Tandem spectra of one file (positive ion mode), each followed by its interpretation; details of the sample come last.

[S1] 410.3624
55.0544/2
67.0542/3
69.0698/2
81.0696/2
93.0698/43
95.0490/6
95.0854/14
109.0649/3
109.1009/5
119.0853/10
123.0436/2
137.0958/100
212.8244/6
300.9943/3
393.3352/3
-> The ion is C25H48NO3+. Estimated probability 1.00. Observed at 450 s. Energy setting: 32.
Peaks: 93.0698 = C7H9+ | 95.0490 = C6H7O+ | 95.0854 = C7H11+ | 109.1009 = C8H13+ | 119.0853 = C9H11+ | 137.0958 = C9H13O+

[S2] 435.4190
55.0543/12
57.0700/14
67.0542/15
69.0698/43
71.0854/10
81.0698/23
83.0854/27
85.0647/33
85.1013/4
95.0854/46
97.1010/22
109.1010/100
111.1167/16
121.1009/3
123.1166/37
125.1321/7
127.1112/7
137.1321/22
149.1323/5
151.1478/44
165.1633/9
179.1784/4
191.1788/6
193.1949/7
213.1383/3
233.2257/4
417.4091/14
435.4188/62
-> The ion is C29H55O2+. Estimated probability 0.96. Observed at 444 s. Energy setting: 32.
Peaks: 55.0543 = C4H7+ | 57.0700 = C4H9+ | 67.0542 = C5H7+ | 69.0698 = C5H9+ | 71.0854 = C5H11+ | 81.0698 = C6H9+ | 83.0854 = C6H11+ | 85.0647 = C5H9O+ | 85.1013 = C6H13+ | 95.0854 = C7H11+ | 97.1010 = C7H13+ | 109.1010 = C8H13+ | 111.1167 = C8H15+ | 125.1321 = C9H17+ | 127.1112 = C8H15O+ | 137.1321 = C10H17+ | 149.1323 = C11H17+ | 151.1478 = C11H19+ | 165.1633 = C12H21+ | 179.1784 = C13H23+ | 191.1788 = C14H23+ | 193.1949 = C14H25+ | 417.4091 = C29H53O+ | 435.4188 = C29H55O2+ (precursor)

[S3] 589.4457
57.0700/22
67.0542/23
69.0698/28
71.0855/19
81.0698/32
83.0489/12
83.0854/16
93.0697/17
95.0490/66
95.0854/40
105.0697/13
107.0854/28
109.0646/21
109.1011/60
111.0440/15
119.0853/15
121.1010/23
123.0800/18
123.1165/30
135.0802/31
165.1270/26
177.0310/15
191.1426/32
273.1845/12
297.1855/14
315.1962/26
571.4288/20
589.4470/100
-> The ion is C36H61O6+. Estimated probability 0.93. Observed at 453 s. Energy setting: 32.
Peaks: 57.0700 = C4H9+ | 67.0542 = C5H7+ | 69.0698 = C5H9+ | 71.0855 = C5H11+ | 81.0698 = C6H9+ | 83.0489 = C5H7O+ | 83.0854 = C6H11+ | 93.0697 = C7H9+ | 95.0490 = C6H7O+ | 95.0854 = C7H11+ | 105.0697 = C8H9+ | 107.0854 = C8H11+ | 109.0646 = C7H9O+ | 109.1011 = C8H13+ | 111.0440 = C6H7O2+ | 119.0853 = C9H11+ | 135.0802 = C9H11O+ | 165.1270 = C11H17O+ | 191.1426 = C13H19O+ | 273.1845 = C18H25O2+ | 297.1855 = C20H25O2+ | 315.1962 = C20H27O3+ | 589.4470 = C36H61O6+ (precursor)

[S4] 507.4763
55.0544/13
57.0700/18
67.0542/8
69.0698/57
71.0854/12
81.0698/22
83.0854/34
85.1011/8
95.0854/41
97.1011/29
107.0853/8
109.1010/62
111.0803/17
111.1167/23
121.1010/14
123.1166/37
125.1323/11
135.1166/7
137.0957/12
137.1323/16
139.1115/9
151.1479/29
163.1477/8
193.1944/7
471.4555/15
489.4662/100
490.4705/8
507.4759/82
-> The ion is C33H63O3+. Estimated probability 0.98. Observed at 449 s. Energy setting: 32.
Peaks: 55.0544 = C4H7+ | 57.0700 = C4H9+ | 67.0542 = C5H7+ | 69.0698 = C5H9+ | 71.0854 = C5H11+ | 81.0698 = C6H9+ | 83.0854 = C6H11+ | 85.1011 = C6H13+ | 95.0854 = C7H11+ | 97.1011 = C7H13+ | 107.0853 = C8H11+ | 109.1010 = C8H13+ | 111.0803 = C7H11O+ | 111.1167 = C8H15+ | 125.1323 = C9H17+ | 135.1166 = C10H15+ | 137.0957 = C9H13O+ | 137.1323 = C10H17+ | 139.1115 = C9H15O+ | 151.1479 = C11H19+ | 163.1477 = C12H19+ | 193.1944 = C14H25+ | 471.4555 = C33H59O+ | 489.4662 = C33H61O2+ | 507.4759 = C33H63O3+ (precursor)

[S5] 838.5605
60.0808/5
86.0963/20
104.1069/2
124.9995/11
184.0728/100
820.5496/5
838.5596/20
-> Unassigned. Observed at 450 s. Energy setting: 32.

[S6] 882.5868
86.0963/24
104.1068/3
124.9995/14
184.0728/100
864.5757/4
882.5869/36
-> Unassigned. Observed at 452 s. Energy setting: 32.

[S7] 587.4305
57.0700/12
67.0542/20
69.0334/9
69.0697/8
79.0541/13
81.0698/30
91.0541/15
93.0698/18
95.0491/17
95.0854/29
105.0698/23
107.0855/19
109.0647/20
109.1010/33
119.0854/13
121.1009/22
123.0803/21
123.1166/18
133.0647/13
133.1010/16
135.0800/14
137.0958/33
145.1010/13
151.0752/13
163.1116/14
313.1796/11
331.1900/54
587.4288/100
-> The ion is C36H59O6+. Estimated probability 0.92. Observed at 444 s. Energy setting: 32.
Peaks: 57.0700 = C4H9+ | 67.0542 = C5H7+ | 69.0334 = C4H5O+ | 69.0697 = C5H9+ | 79.0541 = C6H7+ | 81.0698 = C6H9+ | 91.0541 = C7H7+ | 93.0698 = C7H9+ | 95.0491 = C6H7O+ | 95.0854 = C7H11+ | 105.0698 = C8H9+ | 107.0855 = C8H11+ | 109.0647 = C7H9O+ | 109.1010 = C8H13+ | 119.0854 = C9H11+ | 133.0647 = C9H9O+ | 133.1010 = C10H13+ | 135.0800 = C9H11O+ | 137.0958 = C9H13O+ | 145.1010 = C11H13+ | 151.0752 = C9H11O2+ | 163.1116 = C11H15O+ | 313.1796 = C20H25O3+ | 331.1900 = C20H27O4+ | 587.4288 = C36H59O6+ (precursor)

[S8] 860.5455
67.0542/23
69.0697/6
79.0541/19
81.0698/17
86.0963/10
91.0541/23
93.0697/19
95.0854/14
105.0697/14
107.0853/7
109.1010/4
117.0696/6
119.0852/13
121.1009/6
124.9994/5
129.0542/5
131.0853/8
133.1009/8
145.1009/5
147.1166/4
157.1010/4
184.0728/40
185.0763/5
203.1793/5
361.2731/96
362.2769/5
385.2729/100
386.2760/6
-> C48H79NO10P+; most likely C48H78NO10P as [M+H]+. No structure assigned. Likely class: Glycerophospholipids. Estimated probability 0.92. Observed at 449 s. Energy setting: 32.
Peaks: 67.0542 = C5H7+ | 69.0697 = C5H9+ | 79.0541 = C6H7+ | 81.0698 = C6H9+ | 86.0963 = C5H12N+ | 91.0541 = C7H7+ | 93.0697 = C7H9+ | 95.0854 = C7H11+ | 105.0697 = C8H9+ | 107.0853 = C8H11+ | 109.1010 = C8H13+ | 117.0696 = C9H9+ | 119.0852 = C9H11+ | 124.9994 = C2H6O4P+ | 129.0542 = C6H9O3+ | 131.0853 = C10H11+ | 133.1009 = C10H13+ | 145.1009 = C11H13+ | 147.1166 = C11H15+ | 184.0728 = C5H15NO4P+ | 203.1793 = C15H23+ | 361.2731 = C23H37O3+

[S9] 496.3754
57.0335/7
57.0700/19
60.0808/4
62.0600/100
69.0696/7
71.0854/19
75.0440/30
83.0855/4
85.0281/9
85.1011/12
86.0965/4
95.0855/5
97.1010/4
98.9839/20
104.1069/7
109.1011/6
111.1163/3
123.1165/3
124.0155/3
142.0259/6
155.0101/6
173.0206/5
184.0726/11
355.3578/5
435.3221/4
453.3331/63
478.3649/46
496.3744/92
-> The ion is C25H55NO6P+. Likely class: Glycerophospholipids. Estimated probability 1.00. Observed at 449 s. Energy setting: 32.
Peaks: 57.0335 = C3H5O+ | 57.0700 = C4H9+ | 60.0808 = C3H10N+ | 62.0600 = C2H8NO+ | 69.0696 = C5H9+ | 71.0854 = C5H11+ | 75.0440 = C3H7O2+ | 83.0855 = C6H11+ | 85.0281 = C4H5O2+ | 85.1011 = C6H13+ | 95.0855 = C7H11+ | 97.1010 = C7H13+ | 98.9839 = H4O4P+ | 104.1069 = C5H14NO+ | 109.1011 = C8H13+ | 142.0259 = C2H9NO4P+ | 155.0101 = C3H8O5P+ | 173.0206 = C3H10O6P+ | 184.0726 = C5H15NO4P+ | 355.3578 = C23H47O2+ | 435.3221 = C23H48O5P+ | 453.3331 = C23H50O6P+ | 478.3649 = C25H53NO5P+ | 496.3744 = C25H55NO6P+ (precursor)

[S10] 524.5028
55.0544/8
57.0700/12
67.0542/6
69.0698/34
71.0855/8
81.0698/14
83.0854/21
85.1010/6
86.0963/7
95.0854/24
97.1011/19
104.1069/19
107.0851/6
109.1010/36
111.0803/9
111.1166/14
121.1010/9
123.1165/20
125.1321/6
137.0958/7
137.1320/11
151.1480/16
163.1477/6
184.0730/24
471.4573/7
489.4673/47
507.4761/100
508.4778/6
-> The ion is C33H66NO3+. Estimated probability 0.92. Observed at 448 s. Energy setting: 32.
Peaks: 55.0544 = C4H7+ | 57.0700 = C4H9+ | 67.0542 = C5H7+ | 69.0698 = C5H9+ | 71.0855 = C5H11+ | 81.0698 = C6H9+ | 83.0854 = C6H11+ | 85.1010 = C6H13+ | 95.0854 = C7H11+ | 97.1011 = C7H13+ | 107.0851 = C8H11+ | 109.1010 = C8H13+ | 111.0803 = C7H11O+ | 111.1166 = C8H15+ | 125.1321 = C9H17+ | 137.0958 = C9H13O+ | 137.1320 = C10H17+ | 151.1480 = C11H19+ | 163.1477 = C12H19+ | 471.4573 = C33H59O+ | 489.4673 = C33H61O2+ | 507.4761 = C33H63O3+

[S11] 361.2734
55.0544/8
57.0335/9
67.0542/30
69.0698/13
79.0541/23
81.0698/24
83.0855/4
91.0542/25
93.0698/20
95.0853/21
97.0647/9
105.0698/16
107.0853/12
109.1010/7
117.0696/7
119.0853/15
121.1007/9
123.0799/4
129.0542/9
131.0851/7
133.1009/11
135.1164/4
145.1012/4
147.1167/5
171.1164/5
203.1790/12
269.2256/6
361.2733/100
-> The ion is C23H37O3+. Estimated probability 1.00. Co-elutes with S8, which gives this ion as a fragment: possibly formed in the source. Observed at 450 s. Energy setting: 32.
Peaks: 55.0544 = C4H7+ | 57.0335 = C3H5O+ | 67.0542 = C5H7+ | 69.0698 = C5H9+ | 79.0541 = C6H7+ | 81.0698 = C6H9+ | 83.0855 = C6H11+ | 91.0542 = C7H7+ | 93.0698 = C7H9+ | 95.0853 = C7H11+ | 97.0647 = C6H9O+ | 105.0698 = C8H9+ | 107.0853 = C8H11+ | 109.1010 = C8H13+ | 117.0696 = C9H9+ | 119.0853 = C9H11+ | 129.0542 = C6H9O3+ | 131.0851 = C10H11+ | 133.1009 = C10H13+ | 135.1164 = C10H15+ | 145.1012 = C11H13+ | 147.1167 = C11H15+ | 171.1164 = C13H15+ | 203.1790 = C15H23+ | 269.2256 = C20H29+ | 361.2733 = C23H37O3+ (precursor)

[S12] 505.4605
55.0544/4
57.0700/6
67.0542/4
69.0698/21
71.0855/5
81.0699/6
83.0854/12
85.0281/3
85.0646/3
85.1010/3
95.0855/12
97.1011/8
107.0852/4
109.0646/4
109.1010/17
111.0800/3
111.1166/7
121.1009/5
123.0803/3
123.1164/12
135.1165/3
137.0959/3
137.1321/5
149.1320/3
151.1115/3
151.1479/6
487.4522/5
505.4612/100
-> The ion is C33H61O3+. Estimated probability 0.96. Observed at 451 s. Energy setting: 32.
Peaks: 55.0544 = C4H7+ | 57.0700 = C4H9+ | 67.0542 = C5H7+ | 69.0698 = C5H9+ | 71.0855 = C5H11+ | 81.0699 = C6H9+ | 83.0854 = C6H11+ | 85.0281 = C4H5O2+ | 85.0646 = C5H9O+ | 85.1010 = C6H13+ | 95.0855 = C7H11+ | 97.1011 = C7H13+ | 107.0852 = C8H11+ | 109.0646 = C7H9O+ | 109.1010 = C8H13+ | 111.0800 = C7H11O+ | 111.1166 = C8H15+ | 135.1165 = C10H15+ | 137.0959 = C9H13O+ | 137.1321 = C10H17+ | 149.1320 = C11H17+ | 151.1115 = C10H15O+ | 151.1479 = C11H19+ | 487.4522 = C33H59O2+ | 505.4612 = C33H61O3+ (precursor)

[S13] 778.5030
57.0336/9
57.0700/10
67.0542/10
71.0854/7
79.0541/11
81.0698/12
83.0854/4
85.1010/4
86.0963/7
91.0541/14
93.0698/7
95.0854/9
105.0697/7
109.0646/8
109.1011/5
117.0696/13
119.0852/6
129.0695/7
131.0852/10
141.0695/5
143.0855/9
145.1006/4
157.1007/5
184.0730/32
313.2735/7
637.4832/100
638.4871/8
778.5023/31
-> The ion is C43H73NO9P+. Likely class: Glycerophospholipids. Estimated probability 0.92. Observed at 445 s. Energy setting: 32.
Peaks: 57.0336 = C3H5O+ | 57.0700 = C4H9+ | 67.0542 = C5H7+ | 71.0854 = C5H11+ | 79.0541 = C6H7+ | 81.0698 = C6H9+ | 83.0854 = C6H11+ | 85.1010 = C6H13+ | 86.0963 = C5H12N+ | 91.0541 = C7H7+ | 93.0698 = C7H9+ | 95.0854 = C7H11+ | 105.0697 = C8H9+ | 109.0646 = C7H9O+ | 109.1011 = C8H13+ | 117.0696 = C9H9+ | 119.0852 = C9H11+ | 129.0695 = C10H9+ | 131.0852 = C10H11+ | 141.0695 = C11H9+ | 143.0855 = C11H11+ | 145.1006 = C11H13+ | 157.1007 = C12H13+ | 184.0730 = C5H15NO4P+ | 313.2735 = C19H37O3+ | 637.4832 = C41H65O5+ | 778.5023 = C43H73NO9P+ (precursor)

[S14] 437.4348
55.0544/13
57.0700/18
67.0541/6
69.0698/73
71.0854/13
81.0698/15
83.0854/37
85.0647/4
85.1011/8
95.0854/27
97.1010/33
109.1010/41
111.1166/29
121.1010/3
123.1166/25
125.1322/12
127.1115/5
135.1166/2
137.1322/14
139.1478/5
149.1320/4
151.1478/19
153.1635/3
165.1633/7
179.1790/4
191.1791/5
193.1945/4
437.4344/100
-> The ion is C29H57O2+. Estimated probability 0.98. Observed at 447 s. Energy setting: 32.
Peaks: 55.0544 = C4H7+ | 57.0700 = C4H9+ | 67.0541 = C5H7+ | 69.0698 = C5H9+ | 71.0854 = C5H11+ | 81.0698 = C6H9+ | 83.0854 = C6H11+ | 85.0647 = C5H9O+ | 85.1011 = C6H13+ | 95.0854 = C7H11+ | 97.1010 = C7H13+ | 109.1010 = C8H13+ | 111.1166 = C8H15+ | 125.1322 = C9H17+ | 127.1115 = C8H15O+ | 137.1322 = C10H17+ | 139.1478 = C10H19+ | 149.1320 = C11H17+ | 151.1478 = C11H19+ | 153.1635 = C11H21+ | 165.1633 = C12H21+ | 179.1790 = C13H23+ | 191.1791 = C14H23+ | 193.1945 = C14H25+ | 437.4344 = C29H57O2+ (precursor)

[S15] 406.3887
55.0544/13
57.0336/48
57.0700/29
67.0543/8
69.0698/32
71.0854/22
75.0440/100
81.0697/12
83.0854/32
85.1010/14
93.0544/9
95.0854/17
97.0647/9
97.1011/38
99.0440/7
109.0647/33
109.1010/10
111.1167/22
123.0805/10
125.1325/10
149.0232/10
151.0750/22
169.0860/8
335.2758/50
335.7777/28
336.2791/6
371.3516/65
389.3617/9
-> C23H52NO4+; most likely C23H48O4 as [M+NH4]+. No structure assigned. Estimated probability 0.99. Observed at 451 s. Energy setting: 32.
Chance of each structure for C23H48O4 [M+NH4]+: 10% 1-O-(2R-hydroxy-eicosanyl)-glycerol, CCCCCCCCCCCCCCCCCCC(O)COCC(O)CO | 90% not listed
Peaks: 55.0544 = C4H7+ | 57.0336 = C3H5O+ | 57.0700 = C4H9+ | 67.0543 = C5H7+ | 69.0698 = C5H9+ | 71.0854 = C5H11+ | 75.0440 = C3H7O2+ | 81.0697 = C6H9+ | 83.0854 = C6H11+ | 85.1010 = C6H13+ | 93.0544 = C3H9O3+ | 95.0854 = C7H11+ | 97.0647 = C6H9O+ | 97.1011 = C7H13+ | 99.0440 = C5H7O2+ | 109.0647 = C7H9O+ | 109.1010 = C8H13+ | 111.1167 = C8H15+ | 125.1325 = C9H17+ | 371.3516 = C23H47O3+ | 389.3617 = C23H49O4+

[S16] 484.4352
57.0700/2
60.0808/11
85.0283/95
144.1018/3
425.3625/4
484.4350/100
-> Lipid: CAR 22:0 (C29H57NO4, [M+H]+). Observed at 444 s. Energy setting: 32.
Peaks: 60.0808 = C3H10N+ | 85.0283 = C4H5O2+ | 484.4350 = C29H58NO4+ (precursor)

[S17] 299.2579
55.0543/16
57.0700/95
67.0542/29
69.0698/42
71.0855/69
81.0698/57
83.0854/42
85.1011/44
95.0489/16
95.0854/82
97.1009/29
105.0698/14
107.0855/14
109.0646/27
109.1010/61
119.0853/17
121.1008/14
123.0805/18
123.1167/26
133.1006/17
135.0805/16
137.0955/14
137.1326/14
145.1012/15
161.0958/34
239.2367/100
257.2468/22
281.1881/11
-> The ion is C18H35O3+. Possibly formed in the source. Estimated probability 0.99. Observed at 448 s. Energy setting: 32.
Peaks: 55.0543 = C4H7+ | 57.0700 = C4H9+ | 67.0542 = C5H7+ | 69.0698 = C5H9+ | 71.0855 = C5H11+ | 81.0698 = C6H9+ | 83.0854 = C6H11+ | 85.1011 = C6H13+ | 95.0489 = C6H7O+ | 95.0854 = C7H11+ | 97.1009 = C7H13+ | 105.0698 = C8H9+ | 107.0855 = C8H11+ | 109.0646 = C7H9O+ | 109.1010 = C8H13+ | 119.0853 = C9H11+ | 133.1006 = C10H13+ | 135.0805 = C9H11O+ | 137.0955 = C9H13O+ | 137.1326 = C10H17+ | 145.1012 = C11H13+ | 239.2367 = C16H31O+ | 257.2468 = C16H33O2+

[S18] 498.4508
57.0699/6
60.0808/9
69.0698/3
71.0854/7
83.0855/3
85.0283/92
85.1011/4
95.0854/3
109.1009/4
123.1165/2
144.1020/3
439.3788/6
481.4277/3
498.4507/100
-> Fragments are those of a acylcarnitine. Mass fits CAR 23:0, C30H59NO4, as [M+H]+. Observed at 452 s. Energy setting: 32.
Peaks: 57.0699 = C4H9+ | 60.0808 = C3H10N+ | 71.0854 = C5H11+ | 85.0283 = C4H5O2+ | 85.1011 = C6H13+ | 109.1009 = C8H13+ | 439.3788 = C27H51O4+ | 498.4507 = C30H60NO4+ (precursor)

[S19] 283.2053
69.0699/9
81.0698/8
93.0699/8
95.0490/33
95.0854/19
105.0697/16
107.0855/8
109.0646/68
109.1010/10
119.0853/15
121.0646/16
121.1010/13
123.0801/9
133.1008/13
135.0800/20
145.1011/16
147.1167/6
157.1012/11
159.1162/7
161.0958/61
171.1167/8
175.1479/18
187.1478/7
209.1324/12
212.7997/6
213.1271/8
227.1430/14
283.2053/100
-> The ion is C20H27O+. Estimated probability 1.00. Observed at 453 s. Energy setting: 32.
Peaks: 69.0699 = C5H9+ | 81.0698 = C6H9+ | 93.0699 = C7H9+ | 95.0490 = C6H7O+ | 95.0854 = C7H11+ | 105.0697 = C8H9+ | 107.0855 = C8H11+ | 109.0646 = C7H9O+ | 109.1010 = C8H13+ | 119.0853 = C9H11+ | 121.0646 = C8H9O+ | 133.1008 = C10H13+ | 135.0800 = C9H11O+ | 145.1011 = C11H13+ | 147.1167 = C11H15+ | 157.1012 = C12H13+ | 159.1162 = C12H15+ | 161.0958 = C11H13O+ | 171.1167 = C13H15+ | 175.1479 = C13H19+ | 187.1478 = C14H19+ | 209.1324 = C16H17+ | 213.1271 = C15H17O+ | 227.1430 = C16H19O+ | 283.2053 = C20H27O+ (precursor)

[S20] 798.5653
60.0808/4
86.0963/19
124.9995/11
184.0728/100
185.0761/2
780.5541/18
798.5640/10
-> [M+H]+ of PC 36:4;O, C44H80NO9P. Estimated probability 0.93. Observed at 448 s. Energy setting: 32.
Peaks: 60.0808 = C3H10N+ | 86.0963 = C5H12N+ | 124.9995 = C2H6O4P+ | 184.0728 = C5H15NO4P+ | 780.5541 = C44H79NO8P+ | 798.5640 = C44H81NO9P+ (precursor)

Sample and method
Species: Mus musculus
Mass spectrometer: Thermo Q Exactive HF hybrid Orbitrap
Medium: standard chow diet
Material: liver
Study: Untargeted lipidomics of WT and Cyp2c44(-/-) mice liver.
